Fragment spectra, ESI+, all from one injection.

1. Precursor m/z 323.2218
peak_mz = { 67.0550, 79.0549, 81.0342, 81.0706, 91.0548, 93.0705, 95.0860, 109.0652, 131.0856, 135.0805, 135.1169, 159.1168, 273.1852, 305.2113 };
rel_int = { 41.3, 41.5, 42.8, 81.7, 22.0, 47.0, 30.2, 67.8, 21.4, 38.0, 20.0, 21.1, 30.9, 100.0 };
ion = ["C5H7+", "C6H7+", "C5H5O+", "C6H9+", "C7H7+", "C7H9+", "C7H11+", "C7H9O+", "C10H11+", "C9H11O+", "C10H15+", "C12H15+", "C18H25O2+ (loss of CH6O2)", "C19H29O3+ (loss of H2O)"]
Result: The ion is C19H31O4+. (p = 1.00). Collision energy 27.5.

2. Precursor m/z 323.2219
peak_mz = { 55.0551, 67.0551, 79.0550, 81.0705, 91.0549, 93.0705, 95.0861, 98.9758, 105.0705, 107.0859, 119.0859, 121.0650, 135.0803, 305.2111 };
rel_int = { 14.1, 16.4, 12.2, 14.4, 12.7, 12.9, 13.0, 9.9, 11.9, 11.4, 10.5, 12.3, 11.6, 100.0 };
ion = ["C4H7+", "C5H7+", "C6H7+", "C6H9+", "C7H7+", "C7H9+", "C7H11+", "", "C8H9+", "C8H11+", "C9H11+", "C8H9O+", "C9H11O+", "C19H29O3+ (loss of H2O)"]
Result: The ion is C19H31O4+. (p = 1.00). Collision energy 27.5.

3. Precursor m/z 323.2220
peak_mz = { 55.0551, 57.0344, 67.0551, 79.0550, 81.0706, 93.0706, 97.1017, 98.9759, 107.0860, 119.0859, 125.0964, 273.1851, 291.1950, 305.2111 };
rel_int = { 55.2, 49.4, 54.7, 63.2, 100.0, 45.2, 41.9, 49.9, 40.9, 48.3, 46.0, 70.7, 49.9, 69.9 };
ion = ["C4H7+", "C3H5O+", "C5H7+", "C6H7+", "C6H9+", "C7H9+", "C7H13+", "", "C8H11+", "C9H11+", "C8H13O+", "C18H25O2+ (loss of CH6O2)", "C18H27O3+ (loss of CH4O)", "C19H29O3+ (loss of H2O)"]
Result: The ion is C19H31O4+. (p = 1.00). Collision energy 27.5.

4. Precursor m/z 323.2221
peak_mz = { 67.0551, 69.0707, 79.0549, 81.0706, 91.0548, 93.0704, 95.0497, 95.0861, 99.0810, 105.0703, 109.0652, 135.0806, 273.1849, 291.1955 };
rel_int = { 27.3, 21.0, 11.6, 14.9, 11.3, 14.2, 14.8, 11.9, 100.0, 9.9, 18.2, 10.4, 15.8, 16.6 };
ion = ["C5H7+", "C5H9+", "C6H7+", "C6H9+", "C7H7+", "C7H9+", "C6H7O+", "C7H11+", "C6H11O+", "C8H9+", "C7H9O+", "C9H11O+", "C18H25O2+ (loss of CH6O2)", "C18H27O3+ (loss of CH4O)"]
Result: The ion is C19H31O4+. (p = 1.00). Collision energy 27.5.

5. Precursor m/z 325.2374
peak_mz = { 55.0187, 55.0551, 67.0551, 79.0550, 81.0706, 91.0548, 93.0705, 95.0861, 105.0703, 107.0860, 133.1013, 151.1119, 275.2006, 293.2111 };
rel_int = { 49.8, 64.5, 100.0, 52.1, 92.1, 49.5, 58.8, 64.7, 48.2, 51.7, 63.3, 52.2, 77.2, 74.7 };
ion = ["C3H3O+", "C4H7+", "C5H7+", "C6H7+", "C6H9+", "C7H7+", "C7H9+", "C7H11+", "C8H9+", "C8H11+", "C10H13+", "C10H15O+", "C18H27O2+ (loss of CH6O2)", "C18H29O3+ (loss of CH4O)"]
Result: The ion is C19H33O4+. (p = 1.00). Collision energy 27.5.

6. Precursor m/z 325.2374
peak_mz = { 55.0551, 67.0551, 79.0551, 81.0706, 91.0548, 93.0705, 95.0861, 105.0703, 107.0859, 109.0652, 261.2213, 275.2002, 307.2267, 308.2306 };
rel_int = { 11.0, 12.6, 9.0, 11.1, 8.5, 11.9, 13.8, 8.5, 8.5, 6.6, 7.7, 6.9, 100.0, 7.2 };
ion = ["C4H7+", "C5H7+", "C6H7+", "C6H9+", "C7H7+", "C7H9+", "C7H11+", "C8H9+", "C8H11+", "C7H9O+", "C18H29O+ (loss of CH2O2 + H2O)", "C18H27O2+ (loss of CH6O2)", "C19H31O3+ (loss of H2O)", ""]
Result: The ion is C19H33O4+. (p = 1.00). Collision energy 27.5.

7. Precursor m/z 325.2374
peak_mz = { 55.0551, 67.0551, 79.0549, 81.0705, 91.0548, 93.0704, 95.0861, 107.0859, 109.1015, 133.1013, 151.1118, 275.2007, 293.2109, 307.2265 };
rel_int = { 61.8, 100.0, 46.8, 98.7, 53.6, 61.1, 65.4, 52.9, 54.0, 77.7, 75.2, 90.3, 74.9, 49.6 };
ion = ["C4H7+", "C5H7+", "C6H7+", "C6H9+", "C7H7+", "C7H9+", "C7H11+", "C8H11+", "C8H13+", "C10H13+", "C10H15O+", "C18H27O2+ (loss of CH6O2)", "C18H29O3+ (loss of CH4O)", "C19H31O3+ (loss of H2O)"]
Result: The ion is C19H33O4+. (p = 1.00). Collision energy 27.5.

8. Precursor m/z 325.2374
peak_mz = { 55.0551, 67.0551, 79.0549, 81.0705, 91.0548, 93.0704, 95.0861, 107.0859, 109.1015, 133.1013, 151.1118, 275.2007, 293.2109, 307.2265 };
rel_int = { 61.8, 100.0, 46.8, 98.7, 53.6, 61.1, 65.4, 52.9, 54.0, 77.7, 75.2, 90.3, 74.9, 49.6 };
ion = ["C4H7+", "C5H7+", "C6H7+", "C6H9+", "C7H7+", "C7H9+", "C7H11+", "C8H11+", "C8H13+", "C10H13+", "C10H15O+", "C18H27O2+ (loss of CH6O2)", "C18H29O3+ (loss of CH4O)", "C19H31O3+ (loss of H2O)"]
Result: The ion is C19H33O4+. (p = 1.00). Collision energy 27.5.

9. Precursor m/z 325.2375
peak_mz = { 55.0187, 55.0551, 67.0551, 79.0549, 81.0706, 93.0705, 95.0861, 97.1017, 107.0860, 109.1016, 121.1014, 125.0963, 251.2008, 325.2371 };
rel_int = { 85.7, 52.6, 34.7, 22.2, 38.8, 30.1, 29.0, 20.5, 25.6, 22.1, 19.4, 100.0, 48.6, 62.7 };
ion = ["C3H3O+", "C4H7+", "C5H7+", "C6H7+", "C6H9+", "C7H9+", "C7H11+", "C7H13+", "C8H11+", "C8H13+", "C9H13+", "C8H13O+", "C16H27O2+ (loss of C3H6O2)", "precursor"]
Result: The ion is C19H33O4+. (p = 0.99). Collision energy 27.5.

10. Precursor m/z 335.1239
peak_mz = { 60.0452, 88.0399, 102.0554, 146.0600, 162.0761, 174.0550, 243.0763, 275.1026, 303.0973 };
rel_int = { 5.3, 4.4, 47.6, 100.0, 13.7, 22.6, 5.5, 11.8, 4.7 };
ion = ["C2H6NO+", "C3H6NO2+", "C4H8NO2+", "C9H8NO+", "C6H12NO4+", "C10H8NO2+", "C13H11N2O3+ (loss of C3H8O3)", "C14H15N2O4+ (loss of C2H4O2)", "C15H15N2O5+ (loss of CH4O)"]
Result: Ion C16H19N2O6+, likely [M+H]+ of C16H18N2O6; structure open. Likely class: Carboxylic acids and derivatives. (p = 0.99). Collision energy 27.5.
Candidates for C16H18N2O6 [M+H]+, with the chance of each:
- COC(=O)CC(NC(=O)CC1C(=O)Nc2ccccc21)C(=O)OC (in silico): 0.16
- other: 0.84

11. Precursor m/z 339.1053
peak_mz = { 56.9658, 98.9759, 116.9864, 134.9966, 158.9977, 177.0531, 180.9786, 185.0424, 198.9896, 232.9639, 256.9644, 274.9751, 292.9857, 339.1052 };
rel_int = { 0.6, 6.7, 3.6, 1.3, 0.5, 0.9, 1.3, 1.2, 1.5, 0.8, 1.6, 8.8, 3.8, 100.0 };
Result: No annotation. Collision energy 27.5.

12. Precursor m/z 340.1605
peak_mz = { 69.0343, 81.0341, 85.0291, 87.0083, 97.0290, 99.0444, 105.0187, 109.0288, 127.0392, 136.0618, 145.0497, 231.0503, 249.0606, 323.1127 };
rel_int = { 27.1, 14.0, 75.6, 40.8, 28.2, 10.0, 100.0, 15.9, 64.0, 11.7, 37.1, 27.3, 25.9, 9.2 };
ion = ["C4H5O+", "C5H5O+", "C4H5O2+", "C3H3O3+", "C5H5O2+", "C5H7O2+", "C3H5O4+", "C6H5O2+", "C6H7O3+", "", "C6H9O4+", "", "", ""]
Result: Ion C13H26NO9+, likely [M+NH4]+ of C13H22O9; structure open. (p = 0.98). Collision energy 27.5.
Candidates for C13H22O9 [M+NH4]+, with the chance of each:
- CCCCOC1OC(COC(=O)CC(=O)O)C(O)C(O)C1O (in silico): 0.11
- CC(C)COC1OC(COC(=O)CC(=O)O)C(O)C(O)C1O (in silico): 0.03
- other: 0.86

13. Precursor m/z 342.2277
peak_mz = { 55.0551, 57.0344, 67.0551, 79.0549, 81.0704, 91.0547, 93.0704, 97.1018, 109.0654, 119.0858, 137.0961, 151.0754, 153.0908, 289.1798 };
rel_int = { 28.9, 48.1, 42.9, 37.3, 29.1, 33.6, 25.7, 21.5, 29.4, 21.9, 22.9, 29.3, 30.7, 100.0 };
ion = ["C4H7+", "C3H5O+", "C5H7+", "C6H7+", "C6H9+", "C7H7+", "C7H9+", "C7H13+", "C7H9O+", "C9H11+", "C9H13O+", "C9H11O2+", "C9H13O2+", "C18H25O3+ (loss of 2 H2O + NH3)"]
Result: Ion C18H32NO5+, likely [M+NH4]+ of C18H28O5; structure open. (p = 0.95). Collision energy 27.5.

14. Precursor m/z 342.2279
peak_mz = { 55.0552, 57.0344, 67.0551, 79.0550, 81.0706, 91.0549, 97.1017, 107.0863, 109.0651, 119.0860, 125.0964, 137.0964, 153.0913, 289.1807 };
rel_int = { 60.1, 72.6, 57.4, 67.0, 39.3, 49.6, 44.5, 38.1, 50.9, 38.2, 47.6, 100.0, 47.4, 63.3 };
ion = ["C4H7+", "C3H5O+", "C5H7+", "C6H7+", "C6H9+", "C7H7+", "C7H13+", "C8H11+", "C7H9O+", "C9H11+", "C8H13O+", "C9H13O+", "C9H13O2+", "C18H25O3+ (loss of 2 H2O + NH3)"]
Result: Ion C18H32NO5+, likely [M+NH4]+ of C18H28O5; structure open. (p = 0.95). Collision energy 27.5.

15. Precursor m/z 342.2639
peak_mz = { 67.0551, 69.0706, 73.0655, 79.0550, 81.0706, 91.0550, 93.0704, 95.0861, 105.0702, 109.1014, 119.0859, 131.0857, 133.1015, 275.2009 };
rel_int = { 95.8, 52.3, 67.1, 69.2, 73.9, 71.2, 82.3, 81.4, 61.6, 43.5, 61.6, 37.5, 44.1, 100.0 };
ion = ["C5H7+", "C5H9+", "C4H9O+", "C6H7+", "C6H9+", "C7H7+", "C7H9+", "C7H11+", "C8H9+", "C8H13+", "C9H11+", "C10H11+", "C10H13+", "C18H27O2+ (loss of CH9NO2)"]
Result: The ion is C19H36NO4+. (p = 1.00). Collision energy 27.5.

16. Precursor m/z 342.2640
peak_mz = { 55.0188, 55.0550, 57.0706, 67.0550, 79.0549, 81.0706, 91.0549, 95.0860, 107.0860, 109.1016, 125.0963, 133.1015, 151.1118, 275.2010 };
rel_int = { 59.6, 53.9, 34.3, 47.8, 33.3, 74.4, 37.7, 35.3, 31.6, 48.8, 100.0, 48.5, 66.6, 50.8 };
ion = ["C3H3O+", "C4H7+", "C4H9+", "C5H7+", "C6H7+", "C6H9+", "C7H7+", "C7H11+", "C8H11+", "C8H13+", "C8H13O+", "C10H13+", "C10H15O+", "C18H27O2+ (loss of CH9NO2)"]
Result: Ion C19H36NO4+, likely [M+NH4]+ of C19H32O4; structure open. (p = 0.95). Collision energy 27.5.
Candidates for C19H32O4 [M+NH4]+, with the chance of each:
- methyl 9-oxo-11-(3-pentyloxiran-2-ylidene)undecanoate, CCCCCC1OC1=CCC(=O)CCCCCCCC(=O)OC: 0.06
- other: 0.94

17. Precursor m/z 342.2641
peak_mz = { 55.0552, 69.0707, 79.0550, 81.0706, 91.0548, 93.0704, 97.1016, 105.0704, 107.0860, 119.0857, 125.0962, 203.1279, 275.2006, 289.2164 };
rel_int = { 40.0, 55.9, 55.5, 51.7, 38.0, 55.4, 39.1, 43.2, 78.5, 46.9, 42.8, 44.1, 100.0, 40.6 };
ion = ["C4H7+", "C5H9+", "C6H7+", "C6H9+", "C7H7+", "C7H9+", "C7H13+", "C8H9+", "C8H11+", "C9H11+", "C8H13O+", "C10H19O4+", "C18H27O2+ (loss of CH9NO2)", "C19H29O2+ (loss of 2 H2O + NH3)"]
Result: Ion C19H36NO4+, likely [M+NH4]+ of C19H32O4; structure open. (p = 0.92). Collision energy 27.5.

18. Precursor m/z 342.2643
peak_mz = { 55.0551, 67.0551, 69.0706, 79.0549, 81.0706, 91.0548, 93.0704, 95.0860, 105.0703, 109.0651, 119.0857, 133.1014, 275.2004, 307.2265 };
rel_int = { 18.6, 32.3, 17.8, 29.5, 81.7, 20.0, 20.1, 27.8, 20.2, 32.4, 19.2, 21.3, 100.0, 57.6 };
ion = ["C4H7+", "C5H7+", "C5H9+", "C6H7+", "C6H9+", "C7H7+", "C7H9+", "C7H11+", "C8H9+", "C7H9O+", "C9H11+", "C10H13+", "C18H27O2+ (loss of CH9NO2)", "C19H31O3+ (loss of H2O + NH3)"]
Result: Ion C19H36NO4+, likely [M+NH4]+ of C19H32O4; structure open. (p = 0.96). Collision energy 27.5.

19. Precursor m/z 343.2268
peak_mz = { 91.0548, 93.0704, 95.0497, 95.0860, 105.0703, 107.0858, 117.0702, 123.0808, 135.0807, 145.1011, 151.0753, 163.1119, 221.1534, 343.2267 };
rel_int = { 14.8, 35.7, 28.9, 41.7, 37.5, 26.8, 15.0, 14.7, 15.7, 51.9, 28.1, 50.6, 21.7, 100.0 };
ion = ["C7H7+", "C7H9+", "C6H7O+", "C7H11+", "C8H9+", "C8H11+", "C9H9+", "C8H11O+", "C9H11O+", "C11H13+", "C9H11O2+", "C11H15O+", "C14H21O2+", "precursor"]
Result: The ion is C22H31O3+. (p = 1.00). Collision energy 27.5.

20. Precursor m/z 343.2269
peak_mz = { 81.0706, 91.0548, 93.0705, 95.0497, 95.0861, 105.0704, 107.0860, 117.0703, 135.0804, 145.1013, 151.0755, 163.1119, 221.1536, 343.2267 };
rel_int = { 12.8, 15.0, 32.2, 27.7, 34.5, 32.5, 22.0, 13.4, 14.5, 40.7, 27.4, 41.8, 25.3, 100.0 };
ion = ["C6H9+", "C7H7+", "C7H9+", "C6H7O+", "C7H11+", "C8H9+", "C8H11+", "C9H9+", "C9H11O+", "C11H13+", "C9H11O2+", "C11H15O+", "C14H21O2+", "precursor"]
Result: The ion is C22H31O3+. (p = 1.00). Collision energy 27.5.

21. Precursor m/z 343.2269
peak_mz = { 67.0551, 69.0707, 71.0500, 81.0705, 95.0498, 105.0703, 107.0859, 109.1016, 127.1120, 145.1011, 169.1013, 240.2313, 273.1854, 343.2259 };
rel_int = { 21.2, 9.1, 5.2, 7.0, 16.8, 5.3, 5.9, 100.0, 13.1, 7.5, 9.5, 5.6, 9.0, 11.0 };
ion = ["C5H7+", "C5H9+", "C4H7O+", "C6H9+", "C6H7O+", "C8H9+", "C8H11+", "C8H13+", "C8H15O+", "C11H13+", "C13H13+", "", "C18H25O2+ (loss of C4H6O)", "precursor"]
Result: The ion is C22H31O3+. (p = 1.00). Collision energy 27.5.

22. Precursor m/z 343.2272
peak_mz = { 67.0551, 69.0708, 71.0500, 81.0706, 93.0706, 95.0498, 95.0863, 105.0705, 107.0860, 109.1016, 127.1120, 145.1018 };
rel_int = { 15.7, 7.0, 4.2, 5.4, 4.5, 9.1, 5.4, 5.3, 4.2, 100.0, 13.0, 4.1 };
ion = ["C5H7+", "C5H9+", "C4H7O+", "C6H9+", "C7H9+", "C6H7O+", "C7H11+", "C8H9+", "C8H11+", "C8H13+", "C8H15O+", "C11H13+"]
Result: The ion is C22H31O3+. (p = 1.00). Collision energy 27.5.

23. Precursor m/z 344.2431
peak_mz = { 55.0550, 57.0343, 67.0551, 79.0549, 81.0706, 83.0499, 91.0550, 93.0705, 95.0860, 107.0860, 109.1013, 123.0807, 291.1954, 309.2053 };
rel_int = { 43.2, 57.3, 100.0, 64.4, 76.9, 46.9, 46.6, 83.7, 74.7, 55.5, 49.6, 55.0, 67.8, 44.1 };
ion = ["C4H7+", "C3H5O+", "C5H7+", "C6H7+", "C6H9+", "C5H7O+", "C7H7+", "C7H9+", "C7H11+", "C8H11+", "C8H13+", "C8H11O+", "C18H27O3+ (loss of 2 H2O + NH3)", ""]
Result: Ion C18H34NO5+, likely [M+NH4]+ of C18H30O5; structure open. (p = 0.94). Collision energy 27.5.

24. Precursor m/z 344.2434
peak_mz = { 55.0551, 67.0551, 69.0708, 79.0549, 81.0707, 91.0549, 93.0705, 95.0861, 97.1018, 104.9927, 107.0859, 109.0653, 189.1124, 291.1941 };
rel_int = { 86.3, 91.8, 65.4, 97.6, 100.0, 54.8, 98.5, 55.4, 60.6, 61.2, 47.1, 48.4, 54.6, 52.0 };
ion = ["C4H7+", "C5H7+", "C5H9+", "C6H7+", "C6H9+", "C7H7+", "C7H9+", "C7H11+", "C7H13+", "", "C8H11+", "C7H9O+", "C9H17O4+", ""]
Result: Ion C18H34NO5+, likely [M+NH4]+ of C18H30O5; structure open. (p = 0.94). Collision energy 27.5.

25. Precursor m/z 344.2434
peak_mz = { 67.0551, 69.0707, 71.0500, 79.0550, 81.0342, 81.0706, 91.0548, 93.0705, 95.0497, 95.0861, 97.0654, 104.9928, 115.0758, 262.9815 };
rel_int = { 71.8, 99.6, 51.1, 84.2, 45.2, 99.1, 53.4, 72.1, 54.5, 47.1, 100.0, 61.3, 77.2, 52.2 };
ion = ["C5H7+", "C5H9+", "C4H7O+", "C6H7+", "C5H5O+", "C6H9+", "C7H7+", "C7H9+", "C6H7O+", "C7H11+", "C6H9O+", "", "C6H11O2+", ""]
Result: Ion C18H34NO5+, likely [M+NH4]+ of C18H30O5; structure open. (p = 0.96). Collision energy 27.5.

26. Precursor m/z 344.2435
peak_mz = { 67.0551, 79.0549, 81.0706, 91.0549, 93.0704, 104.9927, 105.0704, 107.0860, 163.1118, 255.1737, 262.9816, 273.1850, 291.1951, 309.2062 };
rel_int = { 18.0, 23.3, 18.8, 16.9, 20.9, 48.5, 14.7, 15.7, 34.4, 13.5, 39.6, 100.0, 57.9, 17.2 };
ion = ["C5H7+", "C6H7+", "C6H9+", "C7H7+", "C7H9+", "", "C8H9+", "C8H11+", "C11H15O+", "", "", "C18H25O2+ (loss of H9NO3)", "C18H27O3+ (loss of 2 H2O + NH3)", "C18H29O4+ (loss of H2O + NH3)"]
Result: Ion C18H34NO5+, likely [M+NH4]+ of C18H30O5; structure open. (p = 0.92). Collision energy 27.5.

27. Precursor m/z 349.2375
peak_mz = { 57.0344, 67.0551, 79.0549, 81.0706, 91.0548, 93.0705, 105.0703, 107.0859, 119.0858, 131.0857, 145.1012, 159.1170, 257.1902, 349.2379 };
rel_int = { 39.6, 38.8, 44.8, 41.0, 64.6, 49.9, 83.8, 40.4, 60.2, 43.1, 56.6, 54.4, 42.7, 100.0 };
ion = ["C3H5O+", "C5H7+", "C6H7+", "C6H9+", "C7H7+", "C7H9+", "C8H9+", "C8H11+", "C9H11+", "C10H11+", "C11H13+", "C12H15+", "C18H25O+ (loss of C3H8O3)", "precursor"]
Result: The ion is C21H33O4+. (p = 1.00). Collision energy 27.5.

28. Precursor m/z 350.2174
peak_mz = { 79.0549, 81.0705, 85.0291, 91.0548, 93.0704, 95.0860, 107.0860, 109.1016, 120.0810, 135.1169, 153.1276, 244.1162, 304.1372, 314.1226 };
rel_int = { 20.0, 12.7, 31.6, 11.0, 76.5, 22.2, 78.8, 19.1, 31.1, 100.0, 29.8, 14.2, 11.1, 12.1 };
ion = ["C6H7+", "C6H9+", "C4H5O2+", "C7H7+", "C7H9+", "C7H11+", "C8H11+", "C8H13+", "", "C10H15+", "C10H17O+", "", "", ""]
Result: The ion is C16H32NO7+. Likely class: Prenol lipids. (p = 1.00). Collision energy 27.5.

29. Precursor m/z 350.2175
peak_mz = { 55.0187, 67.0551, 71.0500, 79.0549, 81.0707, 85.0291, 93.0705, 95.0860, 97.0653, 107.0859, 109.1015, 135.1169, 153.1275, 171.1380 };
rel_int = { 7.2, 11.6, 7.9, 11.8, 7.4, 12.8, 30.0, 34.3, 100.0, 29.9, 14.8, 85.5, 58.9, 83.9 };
ion = ["C3H3O+", "C5H7+", "C4H7O+", "C6H7+", "C6H9+", "C4H5O2+", "C7H9+", "C7H11+", "C6H9O+", "C8H11+", "C8H13+", "C10H15+", "C10H17O+", "C10H19O2+"]
Result: Ion C16H32NO7+, likely [M+NH4]+ of C16H28O7; structure open. (p = 0.96). Collision energy 27.5.

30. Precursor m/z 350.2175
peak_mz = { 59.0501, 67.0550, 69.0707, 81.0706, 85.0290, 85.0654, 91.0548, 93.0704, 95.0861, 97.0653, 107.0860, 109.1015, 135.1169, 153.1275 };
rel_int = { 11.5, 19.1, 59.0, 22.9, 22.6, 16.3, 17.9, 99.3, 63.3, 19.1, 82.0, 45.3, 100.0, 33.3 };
ion = ["C3H7O+", "C5H7+", "C5H9+", "C6H9+", "C4H5O2+", "C5H9O+", "C7H7+", "C7H9+", "C7H11+", "C6H9O+", "C8H11+", "C8H13+", "C10H15+", "C10H17O+"]
Result: The ion is C16H32NO7+. Likely class: Prenol lipids. (p = 1.00). Collision energy 27.5.

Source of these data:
Species named by the depositors: Sagittaria trifolia
MS platform: Q Exactive
Title: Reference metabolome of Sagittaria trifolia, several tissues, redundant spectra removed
